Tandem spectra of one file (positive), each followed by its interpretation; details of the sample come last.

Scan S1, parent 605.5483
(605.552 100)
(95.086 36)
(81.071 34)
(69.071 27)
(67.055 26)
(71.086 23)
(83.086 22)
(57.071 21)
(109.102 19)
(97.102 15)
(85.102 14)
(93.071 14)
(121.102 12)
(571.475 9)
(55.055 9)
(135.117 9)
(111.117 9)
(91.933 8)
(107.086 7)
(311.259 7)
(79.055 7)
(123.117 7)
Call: Likely formula C39H74O5 ([M+H-H2O]+, ion C39H73O4+). Likely class: Glycerolipids. Elutes at 762 s.
Annotated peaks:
55.055 C4H7+
57.071 C4H9+
67.055 C5H7+
69.071 C5H9+
71.086 C5H11+
79.055 C6H7+
81.071 C6H9+
83.086 C6H11+
85.102 C6H13+
93.071 C7H9+
95.086 C7H11+
97.102 C7H13+
107.086 C8H11+
109.102 C8H13+
111.117 C8H15+
121.102 C9H13+
123.117 C9H15+
135.117 C10H15+
311.259 C19H35O3+
605.552 C39H73O4+ precursor

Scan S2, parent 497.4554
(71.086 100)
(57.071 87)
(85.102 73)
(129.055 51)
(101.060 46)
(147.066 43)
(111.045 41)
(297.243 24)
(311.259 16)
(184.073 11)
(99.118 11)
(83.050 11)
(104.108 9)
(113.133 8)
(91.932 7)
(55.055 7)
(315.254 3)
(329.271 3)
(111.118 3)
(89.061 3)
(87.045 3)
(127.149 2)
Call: The ion is C31H61O4+. Likely class: Fatty Acyls. Elutes at 765 s.
Annotated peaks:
55.055 C4H7+
57.071 C4H9+
71.086 C5H11+
83.050 C5H7O+
85.102 C6H13+
99.118 C7H15+
101.060 C5H9O2+
111.045 C6H7O2+
113.133 C8H17+
129.055 C6H9O3+
147.066 C6H11O4+
297.243 C18H33O3+
311.259 C19H35O3+ loss of C12H26O

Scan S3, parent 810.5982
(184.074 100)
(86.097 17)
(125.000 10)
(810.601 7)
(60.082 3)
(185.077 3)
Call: PC 38:4, C46H84NO8P, [M+H]+; phosphatidylcholine by its class-specific fragments. Only the total of carbons and double bonds is known. Elutes at 764 s.
Annotated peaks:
86.097 C5H12N+
125.000 C2H6O4P+
184.074 C5H15NO4P+
810.601 C46H85NO8P+ precursor

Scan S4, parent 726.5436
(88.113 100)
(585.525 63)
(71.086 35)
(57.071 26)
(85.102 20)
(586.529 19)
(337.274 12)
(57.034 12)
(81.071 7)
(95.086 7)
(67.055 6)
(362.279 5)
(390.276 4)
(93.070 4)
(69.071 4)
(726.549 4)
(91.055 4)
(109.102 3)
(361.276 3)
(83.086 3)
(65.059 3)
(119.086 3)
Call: Lipid PE O-36:4 (C41H76NO7P, [M+H]+); chains and positions are not fixed. Elutes at 773 s.
Annotated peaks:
57.034 C3H5O+
57.071 C4H9+
67.055 C5H7+
69.071 C5H9+
71.086 C5H11+
81.071 C6H9+
85.102 C6H13+
88.113 C5H14N+
93.070 C7H9+
95.086 C7H11+
337.274 C21H37O3+
390.276 C20H41NO4P+
585.525 C39H69O3+ loss of C2H8NO4P
726.549 C41H77NO7P+ precursor

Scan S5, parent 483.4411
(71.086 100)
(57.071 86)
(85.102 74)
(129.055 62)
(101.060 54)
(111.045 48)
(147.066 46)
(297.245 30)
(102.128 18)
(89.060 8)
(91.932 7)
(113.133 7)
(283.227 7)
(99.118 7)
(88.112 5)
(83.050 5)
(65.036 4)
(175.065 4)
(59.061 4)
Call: Likely formula C30H58O4 ([M+H]+, ion C30H59O4+). Likely class: Fatty Acyls. Elutes at 761 s.
Annotated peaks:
57.071 C4H9+
71.086 C5H11+
83.050 C5H7O+
85.102 C6H13+
99.118 C7H15+
101.060 C5H9O2+
111.045 C6H7O2+
113.133 C8H17+
129.055 C6H9O3+
147.066 C6H11O4+
283.227 C17H31O3+
297.245 C18H33O3+ loss of C12H26O
Chance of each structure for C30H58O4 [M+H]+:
bis(10-methylundecyl) hexanedioate, CC(C)CCCCCCCCCOC(=O)CCCCC(=O)OCCCCCCCCCC(C)C (24%)
didodecyl hexanedioate, CCCCCCCCCCCCOC(=O)CCCCC(=O)OCCCCCCCCCCCC (9%)
bis(2-ethyldecyl) hexanedioate, CCCCCCCCC(CC)COC(=O)CCCCC(=O)OCC(CC)CCCCCCCC (5%)
bis(2-butyloctyl) hexanedioate, CCCCCCC(CCCC)COC(=O)CCCCC(=O)OCC(CCCC)CCCCCC (4%)
none of these (58%)

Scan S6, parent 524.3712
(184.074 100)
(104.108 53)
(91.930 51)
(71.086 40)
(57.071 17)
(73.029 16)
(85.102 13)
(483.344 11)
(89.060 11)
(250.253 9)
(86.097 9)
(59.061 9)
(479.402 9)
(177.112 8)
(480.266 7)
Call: [M+H]+ of LPC 18:0, C26H54NO7P (rule-based lipid annotation). Branching and the place of the chain on the backbone are not determined. Elutes at 766 s.
Annotated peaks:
57.071 C4H9+
71.086 C5H11+
73.029 C3H5O2+
85.102 C6H13+
86.097 C5H12N+
104.108 C5H14NO+
184.074 C5H15NO4P+
250.253 C17H32N+
483.344 C24H52O7P+ loss of C2H3N

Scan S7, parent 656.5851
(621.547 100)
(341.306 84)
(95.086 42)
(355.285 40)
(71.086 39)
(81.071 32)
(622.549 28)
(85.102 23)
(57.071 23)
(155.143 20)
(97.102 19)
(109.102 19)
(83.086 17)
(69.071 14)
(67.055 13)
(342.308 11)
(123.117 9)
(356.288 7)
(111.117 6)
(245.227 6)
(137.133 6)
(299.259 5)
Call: The ion is C39H78NO6+. Elutes at 785 s.
Annotated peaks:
57.071 C4H9+
67.055 C5H7+
69.071 C5H9+
71.086 C5H11+
81.071 C6H9+
83.086 C6H11+
85.102 C6H13+
95.086 C7H11+
97.102 C7H13+
109.102 C8H13+
111.117 C8H15+
123.117 C9H15+
137.133 C10H17+
155.143 C10H19O+
245.227 C18H29+
299.259 C18H35O3+
341.306 C21H41O3+
355.285 C21H39O4+
621.547 C39H73O5+ loss of H2O + NH3

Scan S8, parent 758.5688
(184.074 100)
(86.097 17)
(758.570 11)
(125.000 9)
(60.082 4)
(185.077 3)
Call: [M+H]+ of PC 34:2, C42H80NO8P (rule-based lipid annotation). Sum composition; the individual chains are not resolved. Elutes at 769 s.
Annotated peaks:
86.097 C5H12N+
125.000 C2H6O4P+
184.074 C5H15NO4P+
758.570 C42H81NO8P+ precursor

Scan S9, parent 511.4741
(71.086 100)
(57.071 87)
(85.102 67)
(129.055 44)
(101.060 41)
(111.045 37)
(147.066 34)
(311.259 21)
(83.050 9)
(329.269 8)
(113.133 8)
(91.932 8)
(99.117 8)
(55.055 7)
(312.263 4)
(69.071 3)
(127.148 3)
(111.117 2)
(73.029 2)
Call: The ion is C32H63O4+. Likely class: Fatty Acyls. Elutes at 775 s.
Annotated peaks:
55.055 C4H7+
57.071 C4H9+
71.086 C5H11+
83.050 C5H7O+
85.102 C6H13+
99.117 C7H15+
101.060 C5H9O2+
111.045 C6H7O2+
113.133 C8H17+
129.055 C6H9O3+
147.066 C6H11O4+
311.259 C19H35O3+
329.269 C19H37O4+ loss of C13H26

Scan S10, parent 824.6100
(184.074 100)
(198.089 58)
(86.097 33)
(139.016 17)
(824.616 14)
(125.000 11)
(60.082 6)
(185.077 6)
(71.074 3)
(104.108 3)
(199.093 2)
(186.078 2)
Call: Likely formula C47H86NO8P ([M+H]+, ion C47H87NO8P+). Elutes at 776 s.
Annotated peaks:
60.082 C3H10N+
86.097 C5H12N+
125.000 C2H6O4P+
139.016 C3H8O4P+
184.074 C5H15NO4P+
198.089 C6H17NO4P+
824.616 C47H87NO8P+ precursor

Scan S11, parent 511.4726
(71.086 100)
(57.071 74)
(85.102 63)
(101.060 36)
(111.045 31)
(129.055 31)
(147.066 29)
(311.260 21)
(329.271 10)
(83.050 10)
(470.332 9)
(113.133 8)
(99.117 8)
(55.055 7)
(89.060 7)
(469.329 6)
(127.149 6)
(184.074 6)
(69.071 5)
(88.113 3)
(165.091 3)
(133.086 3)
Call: The ion is C32H63O4+. Elutes at 765 s.
Annotated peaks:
55.055 C4H7+
57.071 C4H9+
69.071 C5H9+
71.086 C5H11+
83.050 C5H7O+
85.102 C6H13+
99.117 C7H15+
101.060 C5H9O2+
111.045 C6H7O2+
113.133 C8H17+
127.149 C9H19+
129.055 C6H9O3+
147.066 C6H11O4+
311.260 C19H35O3+
329.271 C19H37O4+ loss of C13H26

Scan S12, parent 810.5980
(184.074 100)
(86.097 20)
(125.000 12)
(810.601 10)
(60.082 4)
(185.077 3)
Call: [M+H]+ of PC 38:4, C46H84NO8P (rule-based lipid annotation). Sum composition; the individual chains are not resolved. Elutes at 782 s.
Annotated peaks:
60.082 C3H10N+
86.097 C5H12N+
125.000 C2H6O4P+
184.074 C5H15NO4P+
810.601 C46H85NO8P+ precursor

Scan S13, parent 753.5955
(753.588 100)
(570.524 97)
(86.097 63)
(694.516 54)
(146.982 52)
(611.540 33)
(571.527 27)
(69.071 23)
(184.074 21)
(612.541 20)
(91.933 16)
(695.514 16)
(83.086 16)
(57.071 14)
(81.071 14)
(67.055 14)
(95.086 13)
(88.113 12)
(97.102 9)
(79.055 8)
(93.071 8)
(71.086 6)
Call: Lipid SM 36:1;O2 (C41H83N2O6P, [M+Na]+); chains and positions are not fixed. Elutes at 780 s.
Annotated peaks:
57.071 C4H9+
67.055 C5H7+
69.071 C5H9+
71.086 C5H11+
79.055 C6H7+
81.071 C6H9+
83.086 C6H11+
86.097 C5H12N+
88.113 C5H14N+
93.071 C7H9+
95.086 C7H11+
97.102 C7H13+
694.516 C38H74NNaO6P+ loss of C3H9N
695.514 C37H73N2NaO6P+ loss of C4H10
753.588 C41H83N2NaO6P+ precursor

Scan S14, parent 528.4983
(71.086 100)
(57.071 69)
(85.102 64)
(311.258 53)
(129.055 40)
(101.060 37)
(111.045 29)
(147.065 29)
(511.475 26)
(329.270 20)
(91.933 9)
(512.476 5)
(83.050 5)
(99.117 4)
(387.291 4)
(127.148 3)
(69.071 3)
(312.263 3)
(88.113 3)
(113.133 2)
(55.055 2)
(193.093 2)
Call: Likely formula C32H62O4 ([M+NH4]+, ion C32H66NO4+). Elutes at 774 s.
Annotated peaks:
57.071 C4H9+
71.086 C5H11+
83.050 C5H7O+
85.102 C6H13+
99.117 C7H15+
101.060 C5H9O2+
111.045 C6H7O2+
129.055 C6H9O3+
147.065 C6H11O4+
329.270 C19H37O4+ loss of C13H29N
511.475 C32H63O4+ loss of NH3
Chance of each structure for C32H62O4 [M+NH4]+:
bis(11-methyldodecyl) hexanedioate, CC(C)CCCCCCCCCCOC(=O)CCCCC(=O)OCCCCCCCCCCC(C)C (23%)
ditridecyl hexanedioate, CCCCCCCCCCCCCOC(=O)CCCCC(=O)OCCCCCCCCCCCCC (6%)
bis(3-butylnonyl) hexanedioate, CCCCCCC(CCCC)CCOC(=O)CCCCC(=O)OCCC(CCCC)CCCCCC (5%)
none of these (66%)

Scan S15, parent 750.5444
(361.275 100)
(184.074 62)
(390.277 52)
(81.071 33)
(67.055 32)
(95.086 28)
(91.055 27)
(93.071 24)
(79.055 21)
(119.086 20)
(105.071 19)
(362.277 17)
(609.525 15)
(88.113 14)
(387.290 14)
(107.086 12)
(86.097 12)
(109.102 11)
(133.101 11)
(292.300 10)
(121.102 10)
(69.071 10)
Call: The ion is C43H77NO7P+. Elutes at 773 s.
Annotated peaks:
67.055 C5H7+
69.071 C5H9+
79.055 C6H7+
81.071 C6H9+
86.097 C5H12N+
88.113 C5H14N+
91.055 C7H7+
93.071 C7H9+
95.086 C7H11+
105.071 C8H9+
107.086 C8H11+
109.102 C8H13+
119.086 C9H11+
121.102 C9H13+
133.101 C10H13+
184.074 C5H15NO4P+
292.300 C20H38N+
361.275 C23H37O3+
387.290 C25H39O3+
390.277 C20H41NO4P+

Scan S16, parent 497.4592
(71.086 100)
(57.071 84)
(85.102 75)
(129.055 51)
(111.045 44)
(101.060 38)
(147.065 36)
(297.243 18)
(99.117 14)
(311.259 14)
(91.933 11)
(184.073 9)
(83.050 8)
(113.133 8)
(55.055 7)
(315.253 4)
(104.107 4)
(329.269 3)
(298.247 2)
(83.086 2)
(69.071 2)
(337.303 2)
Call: The ion is C31H61O4+. Likely class: Fatty Acyls. Elutes at 775 s.
Annotated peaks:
55.055 C4H7+
57.071 C4H9+
71.086 C5H11+
83.050 C5H7O+
85.102 C6H13+
99.117 C7H15+
101.060 C5H9O2+
111.045 C6H7O2+
113.133 C8H17+
129.055 C6H9O3+
147.065 C6H11O4+
297.243 C18H33O3+
311.259 C19H35O3+ loss of C12H26O
315.253 C18H35O4+ loss of C13H26

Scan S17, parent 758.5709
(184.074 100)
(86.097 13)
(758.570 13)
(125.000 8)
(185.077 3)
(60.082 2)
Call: [M+H]+ of PC 34:2, C42H80NO8P (rule-based lipid annotation). Elutes at 760 s.
Annotated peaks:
86.097 C5H12N+
125.000 C2H6O4P+
184.074 C5H15NO4P+
758.570 C42H81NO8P+ precursor

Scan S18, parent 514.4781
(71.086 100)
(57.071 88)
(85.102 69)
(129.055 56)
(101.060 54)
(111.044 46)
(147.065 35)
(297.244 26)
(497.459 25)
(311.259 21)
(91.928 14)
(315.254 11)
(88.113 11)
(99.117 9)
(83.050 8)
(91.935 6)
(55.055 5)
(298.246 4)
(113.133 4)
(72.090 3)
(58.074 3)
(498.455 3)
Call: Likely formula C31H60O4 ([M+NH4]+, ion C31H64NO4+). Likely class: Fatty Acyls. Elutes at 758 s.
Annotated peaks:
55.055 C4H7+
57.071 C4H9+
71.086 C5H11+
83.050 C5H7O+
85.102 C6H13+
99.117 C7H15+
101.060 C5H9O2+
111.044 C6H7O2+
129.055 C6H9O3+
147.065 C6H11O4+
315.254 C18H35O4+ loss of C13H29N
497.459 C31H61O4+ loss of NH3
Chance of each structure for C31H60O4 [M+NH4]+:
1-O-dodecyl 6-O-tridecyl hexanedioate, CCCCCCCCCCCCCOC(=O)CCCCC(=O)OCCCCCCCCCCCC (11%)
CC(C)CCCCCCCCCCOC(=O)CCCCC(=O)OCCCCCCCCCC(C)C (in silico) (4%)
none of these (85%)

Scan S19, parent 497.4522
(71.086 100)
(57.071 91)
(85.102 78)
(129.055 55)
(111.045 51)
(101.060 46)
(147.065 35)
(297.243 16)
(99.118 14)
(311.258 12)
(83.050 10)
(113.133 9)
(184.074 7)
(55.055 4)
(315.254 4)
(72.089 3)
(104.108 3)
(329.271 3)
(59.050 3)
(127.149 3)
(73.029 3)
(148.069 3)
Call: The ion is C31H61O4+. Elutes at 784 s.
Annotated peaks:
55.055 C4H7+
57.071 C4H9+
71.086 C5H11+
83.050 C5H7O+
85.102 C6H13+
99.118 C7H15+
101.060 C5H9O2+
111.045 C6H7O2+
113.133 C8H17+
129.055 C6H9O3+
147.065 C6H11O4+
297.243 C18H33O3+
311.258 C19H35O3+ loss of C12H26O

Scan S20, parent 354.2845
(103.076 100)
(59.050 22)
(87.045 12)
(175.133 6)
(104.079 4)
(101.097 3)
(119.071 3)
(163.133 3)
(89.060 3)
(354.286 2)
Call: Likely formula C17H36O6 ([M+NH4]+, ion C17H40NO6+). Likely class: Organooxygen compounds. Elutes at 767 s.
Annotated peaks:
59.050 C3H7O+
87.045 C4H7O2+
103.076 C5H11O2+
175.133 C9H19O3+ loss of C8H21NO3
354.286 C17H40NO6+ precursor
Chance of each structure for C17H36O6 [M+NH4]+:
CCCCOCCOCCOCOCCOCCOCCCC (42%)
none of these (58%)

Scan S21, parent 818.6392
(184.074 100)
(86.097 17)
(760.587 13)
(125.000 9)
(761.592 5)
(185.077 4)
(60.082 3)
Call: The ion is C47H90NNaO6P+. This ion alone may not settle the call. Elutes at 781 s.
Annotated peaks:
86.097 C5H12N+

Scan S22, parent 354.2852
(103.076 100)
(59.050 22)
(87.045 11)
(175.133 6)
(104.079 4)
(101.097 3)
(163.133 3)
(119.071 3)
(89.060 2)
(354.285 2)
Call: Likely formula C17H36O6 ([M+NH4]+, ion C17H40NO6+). Elutes at 784 s.
Annotated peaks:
59.050 C3H7O+
87.045 C4H7O2+
103.076 C5H11O2+
175.133 C9H19O3+ loss of C8H21NO3
354.285 C17H40NO6+ precursor
Chance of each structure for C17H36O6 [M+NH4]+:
CCCCOCCOCCOCOCCOCCOCCCC (42%)
none of these (58%)

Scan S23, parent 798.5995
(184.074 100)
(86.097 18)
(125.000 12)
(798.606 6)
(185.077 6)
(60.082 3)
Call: The ion is C45H85NO8P+. Likely class: Glycerophospholipids. Elutes at 779 s.
Annotated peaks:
86.097 C5H12N+
125.000 C2H6O4P+
184.074 C5H15NO4P+
798.606 C45H85NO8P+ precursor

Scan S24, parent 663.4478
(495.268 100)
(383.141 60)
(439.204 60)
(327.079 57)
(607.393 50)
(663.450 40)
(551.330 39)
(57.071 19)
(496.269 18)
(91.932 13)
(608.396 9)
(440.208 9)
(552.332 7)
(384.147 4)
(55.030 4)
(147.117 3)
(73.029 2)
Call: Tris(2,4-di-tert-butylphenyl)phosphate, C42H63O4P, [M+H]+, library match (level 2). SMILES CC(C)(C)c1ccc(OP(=O)(Oc2ccc(C(C)(C)C)cc2C(C)(C)C)Oc2ccc(C(C)(C)C)cc2C(C)(C)C)c(C(C)(C)C)c1. Elutes at 780 s.
Annotated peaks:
327.079 C18H16O4P+
383.141 C22H24O4P+
439.204 C26H32O4P+
495.268 C30H40O4P+ loss of C12H24
551.330 C34H48O4P+ loss of C8H16
607.393 C38H56O4P+ loss of C4H8
663.450 C42H64O4P+ precursor

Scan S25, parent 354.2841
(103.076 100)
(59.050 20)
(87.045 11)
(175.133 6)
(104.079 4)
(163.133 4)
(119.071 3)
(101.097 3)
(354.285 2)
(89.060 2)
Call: Likely formula C17H36O6 ([M+NH4]+, ion C17H40NO6+). Likely class: Organooxygen compounds. Elutes at 776 s.
Annotated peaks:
59.050 C3H7O+
87.045 C4H7O2+
103.076 C5H11O2+
175.133 C9H19O3+ loss of C8H21NO3
354.285 C17H40NO6+ precursor
Chance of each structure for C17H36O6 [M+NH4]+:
CCCCOCCOCCOCOCCOCCOCCCC (42%)
none of these (58%)

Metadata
Species: Homo sapiens
Acquired on: Q-Exactive
Preparation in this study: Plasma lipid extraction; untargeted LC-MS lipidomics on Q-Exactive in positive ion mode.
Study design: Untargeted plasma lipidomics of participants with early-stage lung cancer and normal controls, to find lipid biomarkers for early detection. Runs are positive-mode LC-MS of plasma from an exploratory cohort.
Method: positive mode LC-MS, Q-Exactive
Material: plasma
Clinical group: normal control
Study: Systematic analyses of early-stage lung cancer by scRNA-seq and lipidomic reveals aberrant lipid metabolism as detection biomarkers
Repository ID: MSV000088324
